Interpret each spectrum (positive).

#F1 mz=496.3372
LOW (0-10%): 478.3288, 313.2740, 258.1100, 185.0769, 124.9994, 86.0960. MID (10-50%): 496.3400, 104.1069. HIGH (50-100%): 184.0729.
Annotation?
lysophosphatidylcholine; LPC 16:0; C24H50NO7P; [M+H]+. Branching and the place of the chain on the backbone are not determined. Eluted at 419 s.
Peak assignments: 496.3400: C24H51NO7P+ precursor; 478.3288: C24H49NO6P+ loss of H2O; 313.2740: C19H37O3+ loss of C5H14NO4P; 184.0729: C5H15NO4P+; 124.9994: C2H6O4P+; 104.1069: C5H14NO+; 86.0960: C5H12N+

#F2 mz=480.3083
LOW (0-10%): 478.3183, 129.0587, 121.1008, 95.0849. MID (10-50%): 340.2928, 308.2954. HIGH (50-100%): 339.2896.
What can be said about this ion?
[M+H]+ of LPE 18:1, C23H46NO7P (rule-based lipid annotation). The chain is known only by its carbons and double bonds. Eluted at 427 s.
Peak assignments: 339.2896: C21H39O3+ loss of C2H8NO4P; 308.2954: C20H38NO+ loss of C3H9O6P; 121.1008: C9H13+

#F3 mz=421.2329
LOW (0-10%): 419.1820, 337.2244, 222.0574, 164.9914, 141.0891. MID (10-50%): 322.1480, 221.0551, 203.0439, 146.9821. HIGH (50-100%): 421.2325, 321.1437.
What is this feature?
The ion is C18H39NaO7P+. (p = 1.00). Eluted at 440 s.
Peak assignments: 421.2325: C18H39NaO7P+ precursor; 321.1437: C12H27NaO6P+ loss of C6H12O; 221.0551: C6H15NaO5P+; 203.0439: C6H13NaO4P+; 164.9914: C2H7NaO5P+; 146.9821: C2H5NaO4P+; 141.0891: C6H14NaO2+

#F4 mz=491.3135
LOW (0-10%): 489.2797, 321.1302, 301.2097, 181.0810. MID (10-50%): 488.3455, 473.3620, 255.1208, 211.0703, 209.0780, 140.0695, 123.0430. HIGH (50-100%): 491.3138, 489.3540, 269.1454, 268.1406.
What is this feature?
Not annotated. Eluted at 534 s.

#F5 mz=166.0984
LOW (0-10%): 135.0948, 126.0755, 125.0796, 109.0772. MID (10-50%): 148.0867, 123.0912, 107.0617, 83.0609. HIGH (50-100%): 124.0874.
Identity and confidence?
Likely formula C8H11N3O ([M+H]+, ion C8H12N3O+). (p = 0.97). Eluted at 787 s.
Peak assignments: 148.0867: C8H10N3+ loss of H2O; 124.0874: C6H10N3+ loss of C2H2O; 123.0912: C7H11N2+ loss of HNCO; 83.0609: C4H7N2+ loss of C4H5NO

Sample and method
Source: Homo sapiens
Mass spectrometer: maXis
Preparation in this study: Plasma extracts analysed by reversed-phase C18 LC-MS/MS on a maXis QTOF in positive mode.
Material: blood plasma
Method: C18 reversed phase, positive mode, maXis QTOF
Project: ONR - Human-Plasma - QTOF
Tags: human, plasma
